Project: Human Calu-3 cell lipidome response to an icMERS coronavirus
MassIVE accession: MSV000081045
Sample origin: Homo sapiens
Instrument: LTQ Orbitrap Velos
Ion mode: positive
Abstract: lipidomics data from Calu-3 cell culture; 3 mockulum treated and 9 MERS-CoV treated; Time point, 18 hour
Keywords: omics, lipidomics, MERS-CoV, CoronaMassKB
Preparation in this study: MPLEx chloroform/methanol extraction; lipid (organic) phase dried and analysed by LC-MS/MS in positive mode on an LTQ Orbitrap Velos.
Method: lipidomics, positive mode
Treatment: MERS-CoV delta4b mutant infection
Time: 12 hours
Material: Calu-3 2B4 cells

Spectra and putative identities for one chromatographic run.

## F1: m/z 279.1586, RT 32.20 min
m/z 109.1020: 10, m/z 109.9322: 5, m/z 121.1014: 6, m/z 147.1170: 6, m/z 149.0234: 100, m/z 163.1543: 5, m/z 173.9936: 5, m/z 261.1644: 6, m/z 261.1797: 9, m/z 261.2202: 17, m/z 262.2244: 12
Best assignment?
C16H23O4+; most likely C16H22O4 as [M+H]+. No structure assigned. Likely class: Benzene and substituted derivatives. Confidence 0.96.
Peak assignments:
- 109.1020: C8H13+
- 121.1014: C9H13+
- 147.1170: C11H15+
- 149.0234: C8H5O3+
Candidates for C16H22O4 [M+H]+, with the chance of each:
- Dibutyl phthalate, CCCCOC(=O)c1ccccc1C(=O)OCCCC: 0.30
- Octyl hydrogen phthalate, CCCCCCCCOC(=O)c1ccccc1C(=O)O: 0.03
- Diisobutyl phthalate, CC(C)COC(=O)c1ccccc1C(=O)OCC(C)C: 0.03
- something else: 0.64

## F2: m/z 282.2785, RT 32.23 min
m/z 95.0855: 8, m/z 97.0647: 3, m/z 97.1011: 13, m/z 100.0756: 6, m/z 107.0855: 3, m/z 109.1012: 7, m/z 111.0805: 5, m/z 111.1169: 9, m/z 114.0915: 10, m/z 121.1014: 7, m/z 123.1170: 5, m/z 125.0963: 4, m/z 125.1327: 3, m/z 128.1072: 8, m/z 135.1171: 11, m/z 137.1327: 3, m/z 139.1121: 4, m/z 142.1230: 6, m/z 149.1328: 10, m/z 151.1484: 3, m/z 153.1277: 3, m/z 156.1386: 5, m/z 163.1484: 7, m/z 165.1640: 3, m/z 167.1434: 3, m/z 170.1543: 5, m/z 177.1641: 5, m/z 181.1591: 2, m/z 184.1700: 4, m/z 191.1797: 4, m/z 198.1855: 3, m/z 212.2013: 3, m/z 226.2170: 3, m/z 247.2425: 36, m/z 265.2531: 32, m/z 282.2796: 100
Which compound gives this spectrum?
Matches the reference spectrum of FA 18:1 amide: C18H35NO, ion [M+H]+. Compound class: fatty acid amide.
Peak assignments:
- 95.0855: C7H11+
- 97.0647: C6H9O+
- 97.1011: C7H13+
- 100.0756: C5H10NO+
- 107.0855: C8H11+
- 109.1012: C8H13+
- 111.0805: C7H11O+
- 111.1169: C8H15+
- 114.0915: C6H12NO+
- 121.1014: C9H13+
- 123.1170: C9H15+
- 125.0963: C8H13O+
- 125.1327: C9H17+
- 128.1072: C7H14NO+
- 135.1171: C10H15+
- 137.1327: C10H17+
- 139.1121: C9H15O+
- 142.1230: C8H16NO+
- 149.1328: C11H17+
- 151.1484: C11H19+
- 153.1277: C10H17O+
- 156.1386: C9H18NO+
- 165.1640: C12H21+
- 167.1434: C11H19O+
- 170.1543: C10H20NO+
- 181.1591: C12H21O+
- 184.1700: C11H22NO+ (loss of C7H14)
- 198.1855: C12H24NO+ (loss of C6H12)
- 212.2013: C13H26NO+ (loss of C5H10)
- 226.2170: C14H28NO+ (loss of C4H8)
- 247.2425: C18H31+ (loss of H2O + NH3)
- 265.2531: C18H33O+ (loss of NH3)
- 282.2796: C18H36NO+ (precursor)

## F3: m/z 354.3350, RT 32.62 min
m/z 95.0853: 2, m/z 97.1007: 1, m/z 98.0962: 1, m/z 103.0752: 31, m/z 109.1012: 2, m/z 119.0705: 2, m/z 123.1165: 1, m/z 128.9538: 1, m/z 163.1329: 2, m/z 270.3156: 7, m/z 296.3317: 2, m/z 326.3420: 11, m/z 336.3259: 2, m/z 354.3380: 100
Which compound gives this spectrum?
Best formula C22H43NO2 as [M+H]+; not identified further.
Peak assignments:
- 95.0853: C7H11+
- 103.0752: C5H11O2+
- 109.1012: C8H13+
- 270.3156: C18H40N+ (loss of C4H4O2)
- 296.3317: C20H42N+ (loss of C2H2O2)
- 326.3420: C21H44NO+ (loss of CO)
- 336.3259: C22H42NO+ (loss of H2O)
- 354.3380: C22H44NO2+ (precursor)

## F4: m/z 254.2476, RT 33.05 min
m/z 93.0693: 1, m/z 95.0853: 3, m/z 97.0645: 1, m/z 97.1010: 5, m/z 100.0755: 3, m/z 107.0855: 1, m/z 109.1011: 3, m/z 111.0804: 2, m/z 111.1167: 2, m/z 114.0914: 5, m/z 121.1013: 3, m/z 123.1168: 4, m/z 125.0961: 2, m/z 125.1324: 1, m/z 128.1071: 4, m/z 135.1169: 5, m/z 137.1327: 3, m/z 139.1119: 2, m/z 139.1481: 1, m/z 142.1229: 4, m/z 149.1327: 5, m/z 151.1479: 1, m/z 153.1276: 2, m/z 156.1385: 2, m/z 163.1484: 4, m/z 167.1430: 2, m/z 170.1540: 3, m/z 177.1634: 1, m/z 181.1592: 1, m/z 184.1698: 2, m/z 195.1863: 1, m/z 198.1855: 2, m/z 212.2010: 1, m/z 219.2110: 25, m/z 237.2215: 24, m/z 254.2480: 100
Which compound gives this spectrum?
C16H32NO+; most likely C16H31NO as [M+H]+. No structure assigned. Likely class: Fatty Acyls. Confidence 0.91.
Peak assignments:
- 95.0853: C7H11+
- 97.0645: C6H9O+
- 97.1010: C7H13+
- 100.0755: C5H10NO+
- 107.0855: C8H11+
- 109.1011: C8H13+
- 111.0804: C7H11O+
- 111.1167: C8H15+
- 114.0914: C6H12NO+
- 121.1013: C9H13+
- 123.1168: C9H15+
- 125.0961: C8H13O+
- 125.1324: C9H17+
- 128.1071: C7H14NO+
- 135.1169: C10H15+
- 137.1327: C10H17+
- 139.1119: C9H15O+
- 142.1229: C8H16NO+
- 153.1276: C10H17O+
- 156.1385: C9H18NO+ (loss of C7H14)
- 167.1430: C11H19O+ (loss of C5H13N)
- 170.1540: C10H20NO+ (loss of C6H12)
- 177.1634: C13H21+ (loss of C3H11NO)
- 181.1592: C12H21O+ (loss of C4H11N)
- 184.1698: C11H22NO+ (loss of C5H10)
- 198.1855: C12H24NO+ (loss of C4H8)
- 212.2010: C13H26NO+ (loss of C3H6)
- 219.2110: C16H27+ (loss of H2O + NH3)
- 237.2215: C16H29O+ (loss of NH3)
- 254.2480: C16H32NO+ (precursor)

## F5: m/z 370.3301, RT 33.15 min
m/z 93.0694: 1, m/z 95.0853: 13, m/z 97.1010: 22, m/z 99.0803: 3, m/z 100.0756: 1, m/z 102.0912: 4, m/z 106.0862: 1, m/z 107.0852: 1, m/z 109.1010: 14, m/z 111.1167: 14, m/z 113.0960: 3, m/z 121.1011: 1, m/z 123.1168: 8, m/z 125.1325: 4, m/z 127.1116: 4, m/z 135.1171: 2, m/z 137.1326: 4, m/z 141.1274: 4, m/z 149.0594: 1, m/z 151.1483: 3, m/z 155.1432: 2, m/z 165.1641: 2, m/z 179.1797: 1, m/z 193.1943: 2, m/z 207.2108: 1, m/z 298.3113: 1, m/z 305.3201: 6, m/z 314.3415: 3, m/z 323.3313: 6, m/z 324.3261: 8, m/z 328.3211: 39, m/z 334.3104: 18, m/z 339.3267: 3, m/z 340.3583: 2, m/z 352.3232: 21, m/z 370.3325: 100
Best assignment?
C22H44NO3+; most likely C22H43NO3 as [M+H]+. No structure assigned. Confidence 0.95.
Peak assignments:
- 95.0853: C7H11+
- 97.1010: C7H13+
- 99.0803: C6H11O+
- 102.0912: C5H12NO+
- 109.1010: C8H13+
- 111.1167: C8H15+
- 113.0960: C7H13O+
- 123.1168: C9H15+
- 125.1325: C9H17+
- 127.1116: C8H15O+
- 135.1171: C10H15+
- 137.1326: C10H17+
- 141.1274: C9H17O+
- 151.1483: C11H19+
- 155.1432: C10H19O+
- 165.1641: C12H21+
- 193.1943: C14H25+
- 314.3415: C20H44NO+ (loss of C2O2)
- 324.3261: C21H42NO+ (loss of CH2O2)
- 328.3211: C20H42NO2+ (loss of C2H2O)
- 334.3104: C22H40NO+ (loss of 2 H2O)
- 370.3325: C22H44NO3+ (precursor)

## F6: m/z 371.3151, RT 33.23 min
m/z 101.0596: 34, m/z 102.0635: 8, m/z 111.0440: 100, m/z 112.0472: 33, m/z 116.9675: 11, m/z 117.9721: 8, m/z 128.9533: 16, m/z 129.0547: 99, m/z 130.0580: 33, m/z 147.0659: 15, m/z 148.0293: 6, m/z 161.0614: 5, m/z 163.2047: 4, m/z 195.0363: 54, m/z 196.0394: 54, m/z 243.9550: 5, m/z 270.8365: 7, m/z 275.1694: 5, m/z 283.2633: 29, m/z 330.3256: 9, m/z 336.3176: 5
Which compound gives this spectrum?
Composition C22H43O4+; not identified further. Confidence 0.93.
Peak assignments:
- 101.0596: C5H9O2+
- 111.0440: C6H7O2+
- 129.0547: C6H9O3+
- 147.0659: C6H11O4+
- 283.2633: C18H35O2+ (loss of C4H8O2)

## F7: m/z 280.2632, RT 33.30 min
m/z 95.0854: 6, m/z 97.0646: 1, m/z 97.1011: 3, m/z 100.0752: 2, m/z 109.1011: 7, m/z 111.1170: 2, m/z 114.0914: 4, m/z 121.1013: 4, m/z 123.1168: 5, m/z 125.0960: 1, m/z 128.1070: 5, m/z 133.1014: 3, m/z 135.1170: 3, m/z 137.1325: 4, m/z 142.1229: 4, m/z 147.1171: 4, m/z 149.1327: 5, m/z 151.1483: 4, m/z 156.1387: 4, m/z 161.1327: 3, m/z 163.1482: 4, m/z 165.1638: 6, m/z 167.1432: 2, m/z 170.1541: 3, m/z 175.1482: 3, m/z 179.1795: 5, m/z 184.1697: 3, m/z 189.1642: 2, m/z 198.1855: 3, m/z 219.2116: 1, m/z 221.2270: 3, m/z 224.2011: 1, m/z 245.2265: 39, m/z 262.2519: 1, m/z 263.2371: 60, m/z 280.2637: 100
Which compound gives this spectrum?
Composition C18H34NO+; not identified further. Confidence 1.00.
Peak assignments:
- 95.0854: C7H11+
- 97.1011: C7H13+
- 109.1011: C8H13+
- 114.0914: C6H12NO+
- 121.1013: C9H13+
- 123.1168: C9H15+
- 128.1070: C7H14NO+
- 133.1014: C10H13+
- 135.1170: C10H15+
- 137.1325: C10H17+
- 142.1229: C8H16NO+
- 147.1171: C11H15+
- 149.1327: C11H17+
- 151.1483: C11H19+
- 156.1387: C9H18NO+
- 163.1482: C12H19+
- 165.1638: C12H21+
- 170.1541: C10H20NO+
- 179.1795: C13H23+
- 184.1697: C11H22NO+ (loss of C7H12)
- 198.1855: C12H24NO+ (loss of C6H10)
- 221.2270: C16H29+ (loss of C2H5NO)
- 245.2265: C18H29+ (loss of H2O + NH3)
- 263.2371: C18H31O+ (loss of NH3)
- 280.2637: C18H34NO+ (precursor)

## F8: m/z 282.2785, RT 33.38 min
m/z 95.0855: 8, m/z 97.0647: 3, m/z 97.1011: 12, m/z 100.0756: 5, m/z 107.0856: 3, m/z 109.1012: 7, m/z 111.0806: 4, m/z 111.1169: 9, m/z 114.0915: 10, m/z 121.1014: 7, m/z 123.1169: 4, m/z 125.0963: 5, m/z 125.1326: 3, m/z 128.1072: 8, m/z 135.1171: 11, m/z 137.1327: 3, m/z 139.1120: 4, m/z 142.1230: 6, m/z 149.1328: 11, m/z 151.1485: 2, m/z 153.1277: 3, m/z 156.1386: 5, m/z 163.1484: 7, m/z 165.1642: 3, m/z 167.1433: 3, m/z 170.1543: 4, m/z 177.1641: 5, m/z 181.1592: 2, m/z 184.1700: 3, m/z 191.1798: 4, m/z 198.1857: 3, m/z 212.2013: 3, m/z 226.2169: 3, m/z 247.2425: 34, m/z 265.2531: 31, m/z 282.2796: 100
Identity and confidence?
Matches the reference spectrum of FA 18:1 amide: C18H35NO, ion [M+H]+. The chain is known only by its carbons and double bonds. Compound class: fatty acid amide.
Peak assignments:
- 95.0855: C7H11+
- 97.0647: C6H9O+
- 97.1011: C7H13+
- 100.0756: C5H10NO+
- 107.0856: C8H11+
- 109.1012: C8H13+
- 111.0806: C7H11O+
- 111.1169: C8H15+
- 114.0915: C6H12NO+
- 121.1014: C9H13+
- 123.1169: C9H15+
- 125.0963: C8H13O+
- 125.1326: C9H17+
- 128.1072: C7H14NO+
- 135.1171: C10H15+
- 137.1327: C10H17+
- 139.1120: C9H15O+
- 142.1230: C8H16NO+
- 149.1328: C11H17+
- 151.1485: C11H19+
- 153.1277: C10H17O+
- 156.1386: C9H18NO+
- 165.1642: C12H21+
- 167.1433: C11H19O+
- 170.1543: C10H20NO+
- 181.1592: C12H21O+
- 184.1700: C11H22NO+ (loss of C7H14)
- 198.1857: C12H24NO+ (loss of C6H12)
- 212.2013: C13H26NO+ (loss of C5H10)
- 226.2169: C14H28NO+ (loss of C4H8)
- 247.2425: C18H31+ (loss of H2O + NH3)
- 265.2531: C18H33O+ (loss of NH3)
- 282.2796: C18H36NO+ (precursor)

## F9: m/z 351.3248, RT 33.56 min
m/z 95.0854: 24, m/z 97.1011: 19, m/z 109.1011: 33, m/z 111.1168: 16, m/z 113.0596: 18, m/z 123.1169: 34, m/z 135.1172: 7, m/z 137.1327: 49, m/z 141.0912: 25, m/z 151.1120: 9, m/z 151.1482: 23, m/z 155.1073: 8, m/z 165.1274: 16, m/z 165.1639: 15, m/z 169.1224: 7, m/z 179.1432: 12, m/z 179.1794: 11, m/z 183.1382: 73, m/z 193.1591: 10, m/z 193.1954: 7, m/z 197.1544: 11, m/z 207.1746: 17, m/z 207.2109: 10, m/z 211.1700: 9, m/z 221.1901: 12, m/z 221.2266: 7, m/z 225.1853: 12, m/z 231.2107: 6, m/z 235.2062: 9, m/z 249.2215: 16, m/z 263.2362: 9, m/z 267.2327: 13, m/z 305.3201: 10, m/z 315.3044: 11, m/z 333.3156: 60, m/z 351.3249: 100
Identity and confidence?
Composition C23H43O2+; not identified further. Confidence 0.98.
Peak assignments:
- 95.0854: C7H11+
- 97.1011: C7H13+
- 109.1011: C8H13+
- 111.1168: C8H15+
- 113.0596: C6H9O2+
- 123.1169: C9H15+
- 135.1172: C10H15+
- 137.1327: C10H17+
- 141.0912: C8H13O2+
- 151.1120: C10H15O+
- 151.1482: C11H19+
- 155.1073: C9H15O2+
- 165.1274: C11H17O+
- 165.1639: C12H21+
- 169.1224: C10H17O2+
- 179.1432: C12H19O+
- 179.1794: C13H23+
- 183.1382: C11H19O2+
- 193.1591: C13H21O+
- 193.1954: C14H25+
- 197.1544: C12H21O2+
- 207.1746: C14H23O+
- 207.2109: C15H27+
- 211.1700: C13H23O2+
- 221.1901: C15H25O+
- 221.2266: C16H29+
- 225.1853: C14H25O2+
- 235.2062: C16H27O+
- 249.2215: C17H29O+
- 263.2362: C18H31O+ (loss of C5H12O)
- 267.2327: C17H31O2+ (loss of C6H12)
- 305.3201: C22H41+ (loss of CH2O2)
- 315.3044: C23H39+ (loss of 2 H2O)
- 333.3156: C23H41O+ (loss of H2O)
- 351.3249: C23H43O2+ (precursor)

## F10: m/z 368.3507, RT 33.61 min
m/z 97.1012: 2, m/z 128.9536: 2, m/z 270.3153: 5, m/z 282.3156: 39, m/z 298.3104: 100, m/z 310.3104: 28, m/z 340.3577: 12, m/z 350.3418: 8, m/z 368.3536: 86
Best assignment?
Composition C23H46NO2+; not identified further. Confidence 0.99.
Peak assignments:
- 270.3153: C18H40N+ (loss of C5H6O2)
- 282.3156: C19H40N+ (loss of C4H6O2)
- 298.3104: C19H40NO+ (loss of C4H6O)
- 310.3104: C20H40NO+ (loss of C3H6O)
- 340.3577: C22H46NO+ (loss of CO)
- 350.3418: C23H44NO+ (loss of H2O)
- 368.3536: C23H46NO2+ (precursor)

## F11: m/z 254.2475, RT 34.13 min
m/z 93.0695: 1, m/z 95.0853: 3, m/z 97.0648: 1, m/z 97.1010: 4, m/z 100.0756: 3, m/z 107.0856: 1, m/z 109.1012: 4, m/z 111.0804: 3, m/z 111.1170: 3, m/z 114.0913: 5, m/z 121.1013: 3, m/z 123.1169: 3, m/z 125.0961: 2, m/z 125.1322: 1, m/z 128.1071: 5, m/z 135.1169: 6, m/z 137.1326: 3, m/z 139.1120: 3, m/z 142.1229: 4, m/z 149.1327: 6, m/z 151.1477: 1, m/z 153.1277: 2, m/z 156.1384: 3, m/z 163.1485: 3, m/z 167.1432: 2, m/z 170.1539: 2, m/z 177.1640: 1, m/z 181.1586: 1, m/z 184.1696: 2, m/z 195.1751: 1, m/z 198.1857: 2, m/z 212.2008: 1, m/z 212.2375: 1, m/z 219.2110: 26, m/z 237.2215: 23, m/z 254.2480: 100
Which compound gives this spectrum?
C16H32NO+; most likely C16H31NO as [M+H]+. No structure assigned. Confidence 0.91.
Peak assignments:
- 95.0853: C7H11+
- 97.0648: C6H9O+
- 97.1010: C7H13+
- 100.0756: C5H10NO+
- 107.0856: C8H11+
- 109.1012: C8H13+
- 111.0804: C7H11O+
- 111.1170: C8H15+
- 114.0913: C6H12NO+
- 121.1013: C9H13+
- 123.1169: C9H15+
- 125.0961: C8H13O+
- 125.1322: C9H17+
- 128.1071: C7H14NO+
- 135.1169: C10H15+
- 137.1326: C10H17+
- 139.1120: C9H15O+
- 142.1229: C8H16NO+
- 153.1277: C10H17O+
- 156.1384: C9H18NO+ (loss of C7H14)
- 167.1432: C11H19O+ (loss of C5H13N)
- 170.1539: C10H20NO+ (loss of C6H12)
- 177.1640: C13H21+ (loss of C3H11NO)
- 181.1586: C12H21O+ (loss of C4H11N)
- 184.1696: C11H22NO+ (loss of C5H10)
- 198.1857: C12H24NO+ (loss of C4H8)
- 219.2110: C16H27+ (loss of H2O + NH3)
- 237.2215: C16H29O+ (loss of NH3)
- 254.2480: C16H32NO+ (precursor)

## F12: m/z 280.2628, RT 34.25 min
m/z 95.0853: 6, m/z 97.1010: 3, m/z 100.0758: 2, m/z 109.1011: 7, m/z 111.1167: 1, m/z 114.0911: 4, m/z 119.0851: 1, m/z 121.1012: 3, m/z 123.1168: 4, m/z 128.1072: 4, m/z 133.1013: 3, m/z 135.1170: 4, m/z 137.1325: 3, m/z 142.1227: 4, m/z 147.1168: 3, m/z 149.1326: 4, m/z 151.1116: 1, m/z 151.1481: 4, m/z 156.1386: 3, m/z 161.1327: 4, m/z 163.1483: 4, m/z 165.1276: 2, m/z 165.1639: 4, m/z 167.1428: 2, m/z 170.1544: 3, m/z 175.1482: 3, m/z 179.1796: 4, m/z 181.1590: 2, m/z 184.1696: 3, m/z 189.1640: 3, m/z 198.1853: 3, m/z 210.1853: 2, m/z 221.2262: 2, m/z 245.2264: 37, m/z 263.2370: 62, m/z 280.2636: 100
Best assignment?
Composition C18H34NO+; not identified further. Likely class: Fatty Acyls. Confidence 1.00.
Peak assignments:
- 95.0853: C7H11+
- 97.1010: C7H13+
- 109.1011: C8H13+
- 114.0911: C6H12NO+
- 121.1012: C9H13+
- 123.1168: C9H15+
- 128.1072: C7H14NO+
- 133.1013: C10H13+
- 135.1170: C10H15+
- 137.1325: C10H17+
- 142.1227: C8H16NO+
- 147.1168: C11H15+
- 149.1326: C11H17+
- 151.1481: C11H19+
- 156.1386: C9H18NO+
- 163.1483: C12H19+
- 165.1639: C12H21+
- 170.1544: C10H20NO+
- 179.1796: C13H23+
- 184.1696: C11H22NO+ (loss of C7H12)
- 198.1853: C12H24NO+ (loss of C6H10)
- 245.2264: C18H29+ (loss of H2O + NH3)
- 263.2370: C18H31O+ (loss of NH3)
- 280.2636: C18H34NO+ (precursor)

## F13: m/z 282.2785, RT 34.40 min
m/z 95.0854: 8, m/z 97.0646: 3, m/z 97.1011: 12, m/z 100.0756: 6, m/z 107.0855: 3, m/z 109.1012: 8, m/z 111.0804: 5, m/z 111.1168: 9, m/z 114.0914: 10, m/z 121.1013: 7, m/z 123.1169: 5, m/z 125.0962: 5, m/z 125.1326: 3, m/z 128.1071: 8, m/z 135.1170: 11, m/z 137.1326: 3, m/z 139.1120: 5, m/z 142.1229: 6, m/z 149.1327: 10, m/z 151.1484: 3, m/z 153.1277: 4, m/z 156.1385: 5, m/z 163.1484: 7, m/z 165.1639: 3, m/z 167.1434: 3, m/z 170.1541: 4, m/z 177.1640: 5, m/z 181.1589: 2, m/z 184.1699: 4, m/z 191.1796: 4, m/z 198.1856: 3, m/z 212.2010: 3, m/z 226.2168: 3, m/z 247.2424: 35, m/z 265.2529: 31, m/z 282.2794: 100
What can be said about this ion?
Lipid FA 18:1 amide (C18H35NO, [M+H]+), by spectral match.
Peak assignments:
- 95.0854: C7H11+
- 97.0646: C6H9O+
- 97.1011: C7H13+
- 100.0756: C5H10NO+
- 107.0855: C8H11+
- 109.1012: C8H13+
- 111.0804: C7H11O+
- 111.1168: C8H15+
- 114.0914: C6H12NO+
- 121.1013: C9H13+
- 123.1169: C9H15+
- 125.0962: C8H13O+
- 125.1326: C9H17+
- 128.1071: C7H14NO+
- 135.1170: C10H15+
- 137.1326: C10H17+
- 139.1120: C9H15O+
- 142.1229: C8H16NO+
- 149.1327: C11H17+
- 151.1484: C11H19+
- 153.1277: C10H17O+
- 156.1385: C9H18NO+
- 165.1639: C12H21+
- 167.1434: C11H19O+
- 170.1541: C10H20NO+
- 181.1589: C12H21O+
- 184.1699: C11H22NO+ (loss of C7H14)
- 198.1856: C12H24NO+ (loss of C6H12)
- 212.2010: C13H26NO+ (loss of C5H10)
- 226.2168: C14H28NO+ (loss of C4H8)
- 247.2424: C18H31+ (loss of H2O + NH3)
- 265.2529: C18H33O+ (loss of NH3)
- 282.2794: C18H36NO+ (precursor)

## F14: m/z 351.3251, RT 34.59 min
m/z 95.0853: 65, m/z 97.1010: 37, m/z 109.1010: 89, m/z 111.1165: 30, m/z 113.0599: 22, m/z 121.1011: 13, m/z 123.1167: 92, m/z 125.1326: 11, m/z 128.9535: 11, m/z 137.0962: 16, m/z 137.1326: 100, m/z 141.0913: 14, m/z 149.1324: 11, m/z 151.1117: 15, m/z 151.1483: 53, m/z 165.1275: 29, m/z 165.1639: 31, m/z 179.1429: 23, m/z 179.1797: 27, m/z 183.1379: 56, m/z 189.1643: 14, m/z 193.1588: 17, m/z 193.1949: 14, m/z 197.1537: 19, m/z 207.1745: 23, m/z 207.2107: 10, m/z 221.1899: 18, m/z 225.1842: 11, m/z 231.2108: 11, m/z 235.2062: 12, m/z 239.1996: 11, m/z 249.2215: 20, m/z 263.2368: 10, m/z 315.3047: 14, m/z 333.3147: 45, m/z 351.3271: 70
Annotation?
Composition C23H43O2+; not identified further. Confidence 0.98.
Peak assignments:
- 95.0853: C7H11+
- 97.1010: C7H13+
- 109.1010: C8H13+
- 111.1165: C8H15+
- 113.0599: C6H9O2+
- 121.1011: C9H13+
- 123.1167: C9H15+
- 125.1326: C9H17+
- 137.0962: C9H13O+
- 137.1326: C10H17+
- 141.0913: C8H13O2+
- 149.1324: C11H17+
- 151.1117: C10H15O+
- 151.1483: C11H19+
- 165.1275: C11H17O+
- 165.1639: C12H21+
- 179.1429: C12H19O+
- 179.1797: C13H23+
- 183.1379: C11H19O2+
- 189.1643: C14H21+
- 193.1588: C13H21O+
- 193.1949: C14H25+
- 197.1537: C12H21O2+
- 207.1745: C14H23O+
- 207.2107: C15H27+
- 221.1899: C15H25O+
- 225.1842: C14H25O2+
- 235.2062: C16H27O+
- 249.2215: C17H29O+
- 263.2368: C18H31O+ (loss of C5H12O)
- 315.3047: C23H39+ (loss of 2 H2O)
- 333.3147: C23H41O+ (loss of H2O)
- 351.3271: C23H43O2+ (precursor)

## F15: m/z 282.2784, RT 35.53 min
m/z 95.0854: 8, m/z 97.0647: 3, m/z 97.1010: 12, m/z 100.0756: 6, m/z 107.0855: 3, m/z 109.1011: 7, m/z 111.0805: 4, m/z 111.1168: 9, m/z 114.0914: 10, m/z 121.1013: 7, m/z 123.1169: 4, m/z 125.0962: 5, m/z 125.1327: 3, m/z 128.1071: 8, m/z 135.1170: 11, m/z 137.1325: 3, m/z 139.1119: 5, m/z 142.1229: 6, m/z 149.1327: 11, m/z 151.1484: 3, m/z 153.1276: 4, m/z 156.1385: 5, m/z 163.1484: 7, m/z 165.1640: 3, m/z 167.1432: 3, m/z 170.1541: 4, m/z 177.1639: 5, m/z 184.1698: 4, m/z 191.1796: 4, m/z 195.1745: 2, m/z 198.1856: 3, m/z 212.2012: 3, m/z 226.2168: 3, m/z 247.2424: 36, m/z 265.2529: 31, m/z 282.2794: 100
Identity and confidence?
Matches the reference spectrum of FA 18:1 amide: C18H35NO, ion [M+H]+. The chain is known only by its carbons and double bonds.
Peak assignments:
- 95.0854: C7H11+
- 97.0647: C6H9O+
- 97.1010: C7H13+
- 100.0756: C5H10NO+
- 107.0855: C8H11+
- 109.1011: C8H13+
- 111.0805: C7H11O+
- 111.1168: C8H15+
- 114.0914: C6H12NO+
- 121.1013: C9H13+
- 123.1169: C9H15+
- 125.0962: C8H13O+
- 125.1327: C9H17+
- 128.1071: C7H14NO+
- 135.1170: C10H15+
- 137.1325: C10H17+
- 139.1119: C9H15O+
- 142.1229: C8H16NO+
- 149.1327: C11H17+
- 151.1484: C11H19+
- 153.1276: C10H17O+
- 156.1385: C9H18NO+
- 165.1640: C12H21+
- 167.1432: C11H19O+
- 170.1541: C10H20NO+
- 184.1698: C11H22NO+ (loss of C7H14)
- 195.1745: C13H23O+ (loss of C5H13N)
- 198.1856: C12H24NO+ (loss of C6H12)
- 212.2012: C13H26NO+ (loss of C5H10)
- 226.2168: C14H28NO+ (loss of C4H8)
- 247.2424: C18H31+ (loss of H2O + NH3)
- 265.2529: C18H33O+ (loss of NH3)
- 282.2794: C18H36NO+ (precursor)

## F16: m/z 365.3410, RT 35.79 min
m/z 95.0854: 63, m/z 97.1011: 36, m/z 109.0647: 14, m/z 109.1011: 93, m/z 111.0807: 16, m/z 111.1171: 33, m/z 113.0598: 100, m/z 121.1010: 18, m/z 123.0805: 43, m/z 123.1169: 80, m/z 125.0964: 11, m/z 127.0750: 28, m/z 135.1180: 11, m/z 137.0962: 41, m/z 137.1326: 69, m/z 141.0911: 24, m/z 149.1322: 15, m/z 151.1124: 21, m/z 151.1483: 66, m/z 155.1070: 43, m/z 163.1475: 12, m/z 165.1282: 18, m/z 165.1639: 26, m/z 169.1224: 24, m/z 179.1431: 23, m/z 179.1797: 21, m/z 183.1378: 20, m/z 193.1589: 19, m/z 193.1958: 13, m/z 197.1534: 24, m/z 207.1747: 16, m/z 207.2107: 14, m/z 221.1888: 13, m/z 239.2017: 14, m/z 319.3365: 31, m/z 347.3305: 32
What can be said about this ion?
Composition C24H45O2+; not identified further. Confidence 0.96.
Peak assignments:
- 95.0854: C7H11+
- 97.1011: C7H13+
- 109.0647: C7H9O+
- 109.1011: C8H13+
- 111.0807: C7H11O+
- 111.1171: C8H15+
- 113.0598: C6H9O2+
- 121.1010: C9H13+
- 123.0805: C8H11O+
- 123.1169: C9H15+
- 125.0964: C8H13O+
- 127.0750: C7H11O2+
- 137.0962: C9H13O+
- 137.1326: C10H17+
- 141.0911: C8H13O2+
- 149.1322: C11H17+
- 151.1124: C10H15O+
- 151.1483: C11H19+
- 155.1070: C9H15O2+
- 163.1475: C12H19+
- 165.1282: C11H17O+
- 165.1639: C12H21+
- 169.1224: C10H17O2+
- 179.1431: C12H19O+
- 179.1797: C13H23+
- 183.1378: C11H19O2+
- 193.1589: C13H21O+
- 193.1958: C14H25+
- 197.1534: C12H21O2+
- 207.1747: C14H23O+
- 207.2107: C15H27+
- 239.2017: C15H27O2+
- 319.3365: C23H43+ (loss of CH2O2)
- 347.3305: C24H43O+ (loss of H2O)

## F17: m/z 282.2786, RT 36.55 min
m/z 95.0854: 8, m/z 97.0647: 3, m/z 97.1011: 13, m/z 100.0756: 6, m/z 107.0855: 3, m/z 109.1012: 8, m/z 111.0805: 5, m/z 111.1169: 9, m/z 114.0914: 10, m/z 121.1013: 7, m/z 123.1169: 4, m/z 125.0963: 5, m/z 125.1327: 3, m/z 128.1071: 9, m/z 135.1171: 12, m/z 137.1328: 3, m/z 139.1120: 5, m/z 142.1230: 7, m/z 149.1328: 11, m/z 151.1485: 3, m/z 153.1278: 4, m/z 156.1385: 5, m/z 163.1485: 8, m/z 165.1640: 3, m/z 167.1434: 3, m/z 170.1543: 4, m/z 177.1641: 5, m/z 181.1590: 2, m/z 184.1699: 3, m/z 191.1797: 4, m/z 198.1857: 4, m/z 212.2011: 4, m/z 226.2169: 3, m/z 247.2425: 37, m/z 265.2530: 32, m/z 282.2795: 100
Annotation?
[M+H]+ of FA 18:1 amide, C18H35NO; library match, given at the level the spectrum supports. Compound class: fatty acid amide.
Peak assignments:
- 95.0854: C7H11+
- 97.0647: C6H9O+
- 97.1011: C7H13+
- 100.0756: C5H10NO+
- 107.0855: C8H11+
- 109.1012: C8H13+
- 111.0805: C7H11O+
- 111.1169: C8H15+
- 114.0914: C6H12NO+
- 121.1013: C9H13+
- 123.1169: C9H15+
- 125.0963: C8H13O+
- 125.1327: C9H17+
- 128.1071: C7H14NO+
- 135.1171: C10H15+
- 137.1328: C10H17+
- 139.1120: C9H15O+
- 142.1230: C8H16NO+
- 149.1328: C11H17+
- 151.1485: C11H19+
- 153.1278: C10H17O+
- 156.1385: C9H18NO+
- 165.1640: C12H21+
- 167.1434: C11H19O+
- 170.1543: C10H20NO+
- 181.1590: C12H21O+
- 184.1699: C11H22NO+ (loss of C7H14)
- 198.1857: C12H24NO+ (loss of C6H12)
- 212.2011: C13H26NO+ (loss of C5H10)
- 226.2169: C14H28NO+ (loss of C4H8)
- 247.2425: C18H31+ (loss of H2O + NH3)
- 265.2530: C18H33O+ (loss of NH3)
- 282.2795: C18H36NO+ (precursor)

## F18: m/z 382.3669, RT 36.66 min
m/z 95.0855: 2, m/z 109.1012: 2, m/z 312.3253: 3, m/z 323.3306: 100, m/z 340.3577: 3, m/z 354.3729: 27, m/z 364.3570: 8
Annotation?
C24H48NO2+; most likely C24H47NO2 as [M+H]+. No structure assigned. Confidence 0.94.
Peak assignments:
- 323.3306: C22H43O+ (loss of C2H5NO)
- 354.3729: C23H48NO+ (loss of CO)
- 364.3570: C24H46NO+ (loss of H2O)
